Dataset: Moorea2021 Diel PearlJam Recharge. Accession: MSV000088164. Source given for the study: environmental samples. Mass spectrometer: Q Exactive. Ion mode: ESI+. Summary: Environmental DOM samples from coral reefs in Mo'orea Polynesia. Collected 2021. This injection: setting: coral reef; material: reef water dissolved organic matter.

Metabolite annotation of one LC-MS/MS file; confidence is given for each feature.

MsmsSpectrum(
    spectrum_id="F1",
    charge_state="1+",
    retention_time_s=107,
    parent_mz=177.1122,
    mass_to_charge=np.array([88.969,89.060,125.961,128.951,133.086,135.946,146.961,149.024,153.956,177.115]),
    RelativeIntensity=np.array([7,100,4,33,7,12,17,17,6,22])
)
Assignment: Composition C8H17O4+; not identified further. Estimated probability 0.98.
Assigned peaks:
  133.086 C6H13O3+ (loss of C2H4O)
  89.060 C4H9O2+ (loss of C4H8O2)

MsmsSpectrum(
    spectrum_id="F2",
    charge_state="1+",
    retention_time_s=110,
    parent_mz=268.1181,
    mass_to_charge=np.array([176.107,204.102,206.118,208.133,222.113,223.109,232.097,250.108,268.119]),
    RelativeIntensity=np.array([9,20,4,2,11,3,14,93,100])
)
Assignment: Ion C13H18NO5+, likely [M+H]+ of C13H17NO5; structure open. Estimated probability 0.97.
Assigned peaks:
  268.119 precursor
  250.108 C13H16NO4+ (loss of H2O)
  232.097 C13H14NO3+ (loss of 2 H2O)
  222.113 C12H16NO3+ (loss of CH2O2)
  206.118 C12H16NO2+ (loss of CH2O3)
  204.102 C12H14NO2+ (loss of CH2O2 + H2O)
  176.107 C11H14NO+ (loss of C2H4O4)

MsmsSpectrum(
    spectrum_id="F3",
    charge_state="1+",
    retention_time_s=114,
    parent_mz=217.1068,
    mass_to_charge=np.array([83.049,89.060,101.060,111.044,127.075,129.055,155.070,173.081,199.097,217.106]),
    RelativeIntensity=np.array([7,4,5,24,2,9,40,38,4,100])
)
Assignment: No annotation.

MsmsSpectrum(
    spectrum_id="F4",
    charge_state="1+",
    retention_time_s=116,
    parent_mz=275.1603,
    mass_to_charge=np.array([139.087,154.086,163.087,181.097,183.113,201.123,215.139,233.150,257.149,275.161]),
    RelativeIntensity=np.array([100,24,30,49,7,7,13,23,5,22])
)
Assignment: Composition C12H23N2O5+; not identified further. Estimated probability 0.95.
Assigned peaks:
  275.161 precursor
  257.149 C12H21N2O4+ (loss of H2O)
  233.150 C10H21N2O4+ (loss of C2H2O)
  215.139 C10H19N2O3+ (loss of C2H4O2)
  201.123 C9H17N2O3+ (loss of C3H6O2)
  183.113 C9H15N2O2+ (loss of C3H8O3)
  181.097 C9H13N2O2+ (loss of C3H10O3)
  163.087 C9H11N2O+ (loss of C3H12O4)
  154.086 C8H12NO2+ (loss of C4H11NO3)
  139.087 C7H11N2O+ (loss of C5H12O4)

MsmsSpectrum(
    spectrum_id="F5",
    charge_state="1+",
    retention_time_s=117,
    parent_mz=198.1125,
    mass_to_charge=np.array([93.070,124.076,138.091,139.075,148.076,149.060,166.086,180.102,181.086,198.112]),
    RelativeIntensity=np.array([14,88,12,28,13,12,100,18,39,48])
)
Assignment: Composition C10H16NO3+; not identified further. Estimated probability 1.00.
Assigned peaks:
  198.112 precursor
  181.086 C10H13O3+ (loss of NH3)
  180.102 C10H14NO2+ (loss of H2O)
  166.086 C9H12NO2+ (loss of CH4O)
  149.060 C9H9O2+ (loss of CH7NO)
  148.076 C9H10NO+ (loss of CH6O2)
  139.075 C8H11O2+ (loss of C2H5NO)
  138.091 C8H12NO+ (loss of C2H4O2)
  124.076 C7H10NO+ (loss of C3H6O2)
  93.070 C7H9+ (loss of C3H7NO3)

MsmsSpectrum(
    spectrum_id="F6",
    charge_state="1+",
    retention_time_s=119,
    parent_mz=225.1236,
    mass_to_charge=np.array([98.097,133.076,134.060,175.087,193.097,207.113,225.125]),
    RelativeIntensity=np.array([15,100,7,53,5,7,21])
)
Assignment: Ion C11H17N2O3+, likely [M+H]+ of C11H16N2O3; structure open. Estimated probability 0.90.
Assigned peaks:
  225.125 precursor
  207.113 C11H15N2O2+ (loss of H2O)
  193.097 C10H13N2O2+ (loss of CH4O)
  175.087 C10H11N2O+ (loss of CH6O2)
  134.060 C8H8NO+ (loss of C3H9NO2)
  133.076 C8H9N2+ (loss of C3H8O3)
  98.097 C6H12N+ (loss of C5H5NO3)

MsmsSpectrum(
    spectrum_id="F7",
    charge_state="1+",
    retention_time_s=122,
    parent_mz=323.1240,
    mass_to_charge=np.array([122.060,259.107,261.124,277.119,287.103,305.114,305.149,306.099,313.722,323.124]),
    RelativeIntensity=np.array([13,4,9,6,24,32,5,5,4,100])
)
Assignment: Composition C15H19N2O6+; not identified further. Estimated probability 0.99.
Assigned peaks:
  323.124 precursor
  305.114 C15H17N2O5+ (loss of H2O)
  287.103 C15H15N2O4+ (loss of 2 H2O)
  277.119 C14H17N2O4+ (loss of CH2O2)
  261.124 C14H17N2O3+ (loss of CH2O3)
  259.107 C14H15N2O3+ (loss of CH2O2 + H2O)
  122.060 C7H8NO+

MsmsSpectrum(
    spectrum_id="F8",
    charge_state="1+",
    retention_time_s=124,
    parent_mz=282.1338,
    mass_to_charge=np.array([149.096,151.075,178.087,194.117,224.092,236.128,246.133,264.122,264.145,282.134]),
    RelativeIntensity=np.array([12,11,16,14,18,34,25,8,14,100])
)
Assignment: Ion C14H20NO5+, likely [M+H]+ of C14H19NO5; structure open. Estimated probability 0.92.
Assigned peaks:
  282.134 precursor
  236.128 C13H18NO3+ (loss of CH2O2)
  224.092 C11H14NO4+ (loss of C3H6O)
  194.117 C11H16NO2+ (loss of C3H4O3)
  178.087 C10H12NO2+ (loss of C4H8O3)
  151.075 C9H11O2+ (loss of C5H9NO3)
  149.096 C10H13O+ (loss of C4H7NO4)

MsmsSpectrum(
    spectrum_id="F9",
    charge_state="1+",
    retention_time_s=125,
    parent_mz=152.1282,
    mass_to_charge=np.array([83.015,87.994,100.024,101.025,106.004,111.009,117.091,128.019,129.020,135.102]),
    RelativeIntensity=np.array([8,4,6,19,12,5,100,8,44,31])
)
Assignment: Ion C6H18NO3+, likely [M+NH4]+ of C6H14O3; structure open. Estimated probability 0.98.
Assigned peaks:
  135.102 C6H15O3+ (loss of NH3)
  117.091 C6H13O2+ (loss of H2O + NH3)
Chance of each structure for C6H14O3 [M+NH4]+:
  Trimethylolpropane, CCC(CO)(CO)CO (15%)
  1,1'-oxydi-2-propanol, CC(O)COCC(C)O (14%)
  3-(3-hydroxypropoxy)propan-1-ol, OCCCOCCCO (4%)
  something else (67%)

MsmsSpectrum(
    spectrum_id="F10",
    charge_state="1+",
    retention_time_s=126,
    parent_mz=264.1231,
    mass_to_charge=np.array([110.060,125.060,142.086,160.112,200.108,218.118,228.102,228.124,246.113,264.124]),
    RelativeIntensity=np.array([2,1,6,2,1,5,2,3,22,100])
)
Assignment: Composition C14H18NO4+; not identified further. Estimated probability 0.98.
Assigned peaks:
  264.124 precursor
  246.113 C14H16NO3+ (loss of H2O)
  228.102 C14H14NO2+ (loss of 2 H2O)
  218.118 C13H16NO2+ (loss of CH2O2)
  200.108 C13H14NO+ (loss of CH2O2 + H2O)
  160.112 C11H14N+ (loss of C3H4O4)
  142.086 C7H12NO2+ (loss of C7H6O2)
  125.060 C7H9O2+ (loss of C7H9NO2)
  110.060 C6H8NO+ (loss of C8H10O3)

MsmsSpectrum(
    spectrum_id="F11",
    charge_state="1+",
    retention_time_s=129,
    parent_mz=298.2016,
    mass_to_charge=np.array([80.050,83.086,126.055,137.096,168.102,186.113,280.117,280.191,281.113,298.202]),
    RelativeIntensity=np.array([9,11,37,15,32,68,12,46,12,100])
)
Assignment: Composition C16H28NO4+; not identified further. Estimated probability 1.00.
Assigned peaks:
  298.202 precursor
  280.191 C16H26NO3+ (loss of H2O)
  186.113 C9H16NO3+ (loss of C7H12O)
  168.102 C9H14NO2+ (loss of C7H14O2)
  137.096 C9H13O+ (loss of C7H15NO3)
  126.055 C6H8NO2+ (loss of C10H20O2)
  83.086 C6H11+
  80.050 C5H6N+

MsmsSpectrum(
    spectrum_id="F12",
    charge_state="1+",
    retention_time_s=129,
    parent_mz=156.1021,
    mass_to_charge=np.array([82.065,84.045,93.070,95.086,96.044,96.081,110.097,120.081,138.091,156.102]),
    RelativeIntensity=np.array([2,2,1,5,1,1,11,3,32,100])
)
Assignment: Ion C8H14NO2+, likely [M+H]+ of C8H13NO2; structure open. Estimated probability 0.84.
Assigned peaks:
  156.102 precursor
  138.091 C8H12NO+ (loss of H2O)
  120.081 C8H10N+ (loss of 2 H2O)
  110.097 C7H12N+ (loss of CH2O2)
  95.086 C7H11+ (loss of CH3NO2)
  84.045 C4H6NO+ (loss of C4H8O)
  82.065 C5H8N+ (loss of C3H6O2)

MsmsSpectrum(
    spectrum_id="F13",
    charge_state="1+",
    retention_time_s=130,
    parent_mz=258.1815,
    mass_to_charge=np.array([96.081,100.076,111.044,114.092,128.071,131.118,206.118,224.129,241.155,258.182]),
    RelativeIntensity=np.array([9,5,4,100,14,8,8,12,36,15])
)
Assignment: Ion C12H24N3O3+, likely [M+H]+ of C12H23N3O3; structure open. Likely class: Fatty Acyls. Estimated probability 0.97.
Assigned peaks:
  258.182 precursor
  241.155 C12H21N2O3+ (loss of NH3)
  131.118 C6H15N2O+ (loss of C6H9NO2)
  128.071 C6H10NO2+ (loss of C6H14N2O)
  114.092 C6H12NO+ (loss of C6H12N2O2)
  111.044 C6H7O2+ (loss of C6H17N3O)
  100.076 C5H10NO+ (loss of C7H14N2O2)
  96.081 C6H10N+ (loss of C6H14N2O3)
Chance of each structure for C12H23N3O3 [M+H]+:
  NC(=O)CCCCCNC(=O)CCCCC(N)=O (in silico) (18%)
  something else (82%)

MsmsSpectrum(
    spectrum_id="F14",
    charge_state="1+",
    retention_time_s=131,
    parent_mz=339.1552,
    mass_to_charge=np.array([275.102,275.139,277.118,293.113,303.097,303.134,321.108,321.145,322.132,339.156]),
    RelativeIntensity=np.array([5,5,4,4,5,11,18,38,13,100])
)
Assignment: Composition C16H23N2O6+; not identified further. Estimated probability 0.94.
Assigned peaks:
  339.156 precursor
  321.145 C16H21N2O5+ (loss of H2O)
  303.134 C16H19N2O4+ (loss of 2 H2O)
  293.113 C14H17N2O5+ (loss of C2H6O)
  277.118 C14H17N2O4+ (loss of C2H6O2)
  275.139 C15H19N2O3+ (loss of CH2O2 + H2O)
Chance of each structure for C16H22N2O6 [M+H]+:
  Pyriferine b, C=C1CCC(OC)C(=O)C1=C(O)C1(C)NC(=O)CCC(N)C(=O)O1 (12%)
  something else (88%)

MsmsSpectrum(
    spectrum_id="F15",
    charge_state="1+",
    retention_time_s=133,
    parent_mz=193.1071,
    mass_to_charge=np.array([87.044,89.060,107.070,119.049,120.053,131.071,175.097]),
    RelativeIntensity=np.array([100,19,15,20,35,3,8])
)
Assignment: Ion C8H17O5+, likely [M+H]+ of C8H16O5; structure open. Estimated probability 0.98.
Assigned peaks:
  175.097 C8H15O4+ (loss of H2O)
  107.070 C4H11O3+ (loss of C4H6O2)
  89.060 C4H9O2+ (loss of C4H8O3)
  87.044 C4H7O2+ (loss of C4H10O3)

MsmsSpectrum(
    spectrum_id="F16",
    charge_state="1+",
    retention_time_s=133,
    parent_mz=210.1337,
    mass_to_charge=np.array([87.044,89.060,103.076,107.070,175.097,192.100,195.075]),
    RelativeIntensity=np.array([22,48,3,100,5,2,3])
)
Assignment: Composition C8H20NO5+; not identified further. Estimated probability 1.00.
Assigned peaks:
  175.097 C8H15O4+ (loss of H2O + NH3)
  107.070 C4H11O3+ (loss of C4H9NO2)
  89.060 C4H9O2+ (loss of C4H11NO3)
  87.044 C4H7O2+ (loss of C4H13NO3)

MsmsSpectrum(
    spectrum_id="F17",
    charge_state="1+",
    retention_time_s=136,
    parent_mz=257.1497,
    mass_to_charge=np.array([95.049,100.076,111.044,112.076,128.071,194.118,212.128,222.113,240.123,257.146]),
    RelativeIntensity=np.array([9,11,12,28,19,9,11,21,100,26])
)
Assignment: Composition C12H21N2O4+; not identified further. Estimated probability 0.99.
Assigned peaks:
  240.123 C12H18NO4+ (loss of NH3)
  222.113 C12H16NO3+ (loss of H2O + NH3)
  212.128 C11H18NO3+ (loss of CH3NO)
  194.118 C11H16NO2+ (loss of CH5NO2)
  128.071 C6H10NO2+ (loss of C6H11NO2)
  112.076 C6H10NO+ (loss of C6H11NO3)
  111.044 C6H7O2+ (loss of C6H14N2O2)
  100.076 C5H10NO+ (loss of C7H11NO3)
  95.049 C6H7O+ (loss of C6H14N2O3)

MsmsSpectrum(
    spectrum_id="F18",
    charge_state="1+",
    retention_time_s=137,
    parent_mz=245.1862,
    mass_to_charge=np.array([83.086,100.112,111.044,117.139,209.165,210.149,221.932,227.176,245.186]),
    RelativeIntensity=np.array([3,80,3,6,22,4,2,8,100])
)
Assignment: Ion C12H25N2O3+, likely [M+H]+ of C12H24N2O3; structure open. Estimated probability 0.99.
Assigned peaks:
  245.186 precursor
  227.176 C12H23N2O2+ (loss of H2O)
  210.149 C12H20NO2+ (loss of H2O + NH3)
  209.165 C12H21N2O+ (loss of 2 H2O)
  117.139 C6H17N2+ (loss of C6H8O3)
  111.044 C6H7O2+ (loss of C6H18N2O)
  100.112 C6H14N+ (loss of C6H11NO3)
  83.086 C6H11+ (loss of C6H14N2O3)
Chance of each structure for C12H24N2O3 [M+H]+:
  6-(6-aminohexylamino)-6-oxohexanoic acid, NCCCCCCNC(=O)CCCCC(=O)O (in silico) (22%)
  something else (78%)

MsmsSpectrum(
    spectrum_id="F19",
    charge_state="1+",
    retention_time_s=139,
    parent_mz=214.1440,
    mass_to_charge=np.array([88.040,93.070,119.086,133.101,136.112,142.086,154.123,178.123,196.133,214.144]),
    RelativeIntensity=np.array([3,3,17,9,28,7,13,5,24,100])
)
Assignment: Composition C11H20NO3+; not identified further. Estimated probability 1.00.
Assigned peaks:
  214.144 precursor
  196.133 C11H18NO2+ (loss of H2O)
  178.123 C11H16NO+ (loss of 2 H2O)
  154.123 C9H16NO+ (loss of C2H4O2)
  142.086 C7H12NO2+ (loss of C4H8O)
  136.112 C9H14N+ (loss of C2H6O3)
  133.101 C10H13+ (loss of CH7NO3)
  119.086 C9H11+ (loss of C2H9NO3)
  93.070 C7H9+ (loss of C4H11NO3)
  88.040 C3H6NO2+ (loss of C8H14O)

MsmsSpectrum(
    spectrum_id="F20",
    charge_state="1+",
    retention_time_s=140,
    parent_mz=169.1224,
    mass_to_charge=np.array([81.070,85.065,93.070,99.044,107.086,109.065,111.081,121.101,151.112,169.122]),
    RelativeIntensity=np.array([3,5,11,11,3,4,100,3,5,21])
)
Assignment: Composition C10H17O2+; not identified further. Estimated probability 1.00.
Assigned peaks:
  169.122 precursor
  151.112 C10H15O+ (loss of H2O)
  111.081 C7H11O+ (loss of C3H6O)
  109.065 C7H9O+ (loss of C3H8O)
  99.044 C5H7O2+ (loss of C5H10)
  93.070 C7H9+ (loss of C3H8O2)
  85.065 C5H9O+ (loss of C5H8O)
